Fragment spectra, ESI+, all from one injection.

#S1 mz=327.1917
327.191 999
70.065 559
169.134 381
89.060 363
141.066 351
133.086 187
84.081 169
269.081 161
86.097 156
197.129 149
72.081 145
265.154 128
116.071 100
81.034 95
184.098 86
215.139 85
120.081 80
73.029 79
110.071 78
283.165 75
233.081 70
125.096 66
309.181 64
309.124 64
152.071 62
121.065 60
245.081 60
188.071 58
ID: Ion formula probably C16H27N2O5+. Retention 2.4 min.
Assigned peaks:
  70.065 C4H8N+
  72.081 C4H10N+
  73.029 C3H5O2+
  81.034 C5H5O+
  84.081 C5H10N+
  86.097 C5H12N+
  89.060 C4H9O2+
  116.071 C5H10NO2+
  120.081 C8H10N+
  121.065 C8H9O+
  125.096 C8H13O+
  133.086 C6H13O3+
  141.066 C6H9N2O2+
  152.071 C8H10NO2+
  169.134 C9H17N2O+
  184.098 C9H14NO3+
  197.129 C10H17N2O2+
  215.139 C10H19N2O3+
  265.154 C14H21N2O3+ (loss of C2H6O2)
  283.165 C14H23N2O4+ (loss of C2H4O)
  309.181 C16H25N2O4+ (loss of H2O)
  327.191 precursor

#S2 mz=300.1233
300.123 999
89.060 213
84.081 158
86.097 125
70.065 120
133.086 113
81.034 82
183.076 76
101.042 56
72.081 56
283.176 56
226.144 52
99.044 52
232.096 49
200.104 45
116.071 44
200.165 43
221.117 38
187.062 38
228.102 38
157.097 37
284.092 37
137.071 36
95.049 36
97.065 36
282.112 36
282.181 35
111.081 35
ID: Ion formula probably C17H18NO4+. Retention 2.3 min.
Assigned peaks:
  70.065 C4H8N+
  72.081 C4H10N+
  81.034 C5H5O+
  84.081 C5H10N+
  86.097 C5H12N+
  95.049 C6H7O+
  97.065 C6H9O+
  99.044 C5H7O2+
  111.081 C7H11O+
  116.071 C5H10NO2+
  228.102 C14H14NO2+ (loss of C3H4O2)
  232.096 C13H14NO3+ (loss of C4H4O)
  282.112 C17H16NO3+ (loss of H2O)
  284.092 C16H14NO4+ (loss of CH4)
  300.123 precursor

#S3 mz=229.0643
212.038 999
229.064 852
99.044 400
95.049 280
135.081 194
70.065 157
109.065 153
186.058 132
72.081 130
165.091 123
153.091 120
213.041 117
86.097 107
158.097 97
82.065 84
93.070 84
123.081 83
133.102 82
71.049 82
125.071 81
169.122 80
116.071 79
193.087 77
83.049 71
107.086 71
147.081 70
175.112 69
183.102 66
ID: Ion formula probably C9H13N2O3S+. Retention 2.2 min.
Assigned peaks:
  70.065 C4H8N+
  71.049 C4H7O+
  72.081 C4H10N+
  82.065 C5H8N+
  83.049 C5H7O+
  93.070 C7H9+
  95.049 C6H7O+
  99.044 C5H7O2+
  107.086 C8H11+
  109.065 C7H9O+
  116.071 C5H10NO2+
  123.081 C8H11O+
  125.071 C6H9N2O+
  135.081 C9H11O+ (loss of H2N2O2S)
  153.091 C9H13O2+ (loss of N2OS)
  186.058 C8H12NO2S+ (loss of HNCO)
  212.038 C9H10NO3S+ (loss of NH3)
  229.064 precursor

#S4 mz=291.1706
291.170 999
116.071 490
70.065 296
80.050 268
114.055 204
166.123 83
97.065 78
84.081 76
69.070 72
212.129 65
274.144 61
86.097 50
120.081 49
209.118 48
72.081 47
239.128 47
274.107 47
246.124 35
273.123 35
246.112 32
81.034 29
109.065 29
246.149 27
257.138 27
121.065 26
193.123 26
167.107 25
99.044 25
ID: Likely formula C16H23N2O3 ([M]+, ion C16H23N2O3+). Likely class: Carboxylic acids and derivatives. Retention 2.2 min.
Assigned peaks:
  69.070 C5H9+
  70.065 C4H8N+
  72.081 C4H10N+
  80.050 C5H6N+
  81.034 C5H5O+
  84.081 C5H10N+
  86.097 C5H12N+
  97.065 C6H9O+
  99.044 C5H7O2+
  109.065 C7H9O+
  114.055 C5H8NO2+
  116.071 C5H10NO2+
  120.081 C8H10N+
  121.065 C8H9O+
  166.123 C10H16NO+
  167.107 C10H15O2+
  193.123 C12H17O2+ (loss of C4H6N2O)
  209.118 C12H17O3+ (loss of C4H6N2)
  212.129 C11H18NO3+ (loss of C5H5N)
  246.112 C14H16NO3+ (loss of C2H7N)
  246.149 C15H20NO2+ (loss of CH3NO)
  274.144 C16H20NO3+ (loss of NH3)
  291.170 precursor
Ranked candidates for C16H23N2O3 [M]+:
  O=C(O)C1CCCN1C(=O)CCCCC[n+]1ccccc1 (in silico), p=0.22
  something else, p=0.78

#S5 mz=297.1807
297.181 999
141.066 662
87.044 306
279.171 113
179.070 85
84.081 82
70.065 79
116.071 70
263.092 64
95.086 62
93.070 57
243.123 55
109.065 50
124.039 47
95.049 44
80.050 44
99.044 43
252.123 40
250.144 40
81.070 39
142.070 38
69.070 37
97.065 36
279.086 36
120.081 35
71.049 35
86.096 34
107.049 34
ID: Likely formula C15H24N2O4 ([M+H]+, ion C15H25N2O4+). Retention 2.4 min.
Assigned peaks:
  69.070 C5H9+
  70.065 C4H8N+
  71.049 C4H7O+
  80.050 C5H6N+
  81.070 C6H9+
  84.081 C5H10N+
  86.096 C5H12N+
  87.044 C4H7O2+
  93.070 C7H9+
  95.049 C6H7O+
  95.086 C7H11+
  97.065 C6H9O+
  99.044 C5H7O2+
  107.049 C7H7O+
  109.065 C7H9O+
  116.071 C5H10NO2+
  120.081 C8H10N+
  124.039 C6H6NO2+
  141.066 C6H9N2O2+
  179.070 C10H11O3+
  250.144 C14H20NO3+ (loss of CH5NO)
  252.123 C13H18NO4+ (loss of C2H7N)
  279.171 C15H23N2O3+ (loss of H2O)
  297.181 precursor

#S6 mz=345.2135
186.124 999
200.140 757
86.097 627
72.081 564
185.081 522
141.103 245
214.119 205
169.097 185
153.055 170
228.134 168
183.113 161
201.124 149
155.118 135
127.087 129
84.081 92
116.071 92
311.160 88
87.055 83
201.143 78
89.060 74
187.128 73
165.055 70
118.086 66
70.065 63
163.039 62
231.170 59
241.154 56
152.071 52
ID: Likely formula C15H28N4O5 ([M+H]+, ion C15H29N4O5+). Retention 2.1 min.
Assigned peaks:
  70.065 C4H8N+
  72.081 C4H10N+
  84.081 C5H10N+
  86.097 C5H12N+
  87.055 C3H7N2O+
  89.060 C4H9O2+
  116.071 C5H10NO2+
  118.086 C5H12NO2+
  127.087 C6H11N2O+
  141.103 C7H13N2O+
  152.071 C8H10NO2+
  153.055 C8H9O3+
  155.118 C8H15N2O+
  163.039 C9H7O3+
  165.055 C9H9O3+
  169.097 C8H13N2O2+
  183.113 C9H15N2O2+
  185.081 C9H13O4+
  186.124 C8H16N3O2+
  200.140 C9H18N3O2+
  201.124 C9H17N2O3+
  214.119 C9H16N3O3+
  228.134 C10H18N3O3+
  231.170 C11H23N2O3+
  241.154 C12H21N2O3+

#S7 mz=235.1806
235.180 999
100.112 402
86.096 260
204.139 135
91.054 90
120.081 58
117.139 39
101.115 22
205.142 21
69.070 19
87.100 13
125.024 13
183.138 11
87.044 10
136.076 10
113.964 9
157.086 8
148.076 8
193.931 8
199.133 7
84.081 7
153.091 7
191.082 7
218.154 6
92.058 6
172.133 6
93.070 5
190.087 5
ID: Likely formula C14H22N2O ([M+H]+, ion C14H23N2O+). Likely class: Benzene and substituted derivatives. Retention 2.1 min.
Assigned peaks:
  69.070 C5H9+
  86.096 C5H12N+
  91.054 C7H7+
  100.112 C6H14N+
  117.139 C6H17N2+
  120.081 C8H10N+
  204.139 C13H18NO+ (loss of CH5N)
  235.180 precursor
Ranked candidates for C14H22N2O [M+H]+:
  CNCCCCCNC(=O)Cc1ccccc1 (in silico), p=0.14
  something else, p=0.86

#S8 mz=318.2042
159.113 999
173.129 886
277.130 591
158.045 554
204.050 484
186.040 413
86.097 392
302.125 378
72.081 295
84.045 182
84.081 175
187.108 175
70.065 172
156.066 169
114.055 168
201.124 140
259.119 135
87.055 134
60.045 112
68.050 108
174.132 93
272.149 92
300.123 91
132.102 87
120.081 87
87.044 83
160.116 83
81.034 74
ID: Likely formula C14H27N3O5 ([M+H]+, ion C14H28N3O5+). Retention 2.0 min.
Assigned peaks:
  60.045 C2H6NO+
  68.050 C4H6N+
  70.065 C4H8N+
  72.081 C4H10N+
  81.034 C5H5O+
  84.045 C4H6NO+
  84.081 C5H10N+
  86.097 C5H12N+
  87.044 C4H7O2+
  87.055 C3H7N2O+
  114.055 C5H8NO2+
  120.081 C8H10N+
  132.102 C6H14NO2+
  156.066 C7H10NO3+
  158.045 C6H8NO4+
  159.113 C7H15N2O2+
  173.129 C8H17N2O2+
  187.108 C8H15N2O3+
  201.124 C9H17N2O3+
  272.149 C13H22NO5+ (loss of CH6N2)

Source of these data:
Source: Homo sapiens
MS platform: Q Exactive
Study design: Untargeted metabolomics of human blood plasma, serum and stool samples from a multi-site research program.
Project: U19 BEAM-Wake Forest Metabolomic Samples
Tags: Serum, Plasma, Fecal
MassIVE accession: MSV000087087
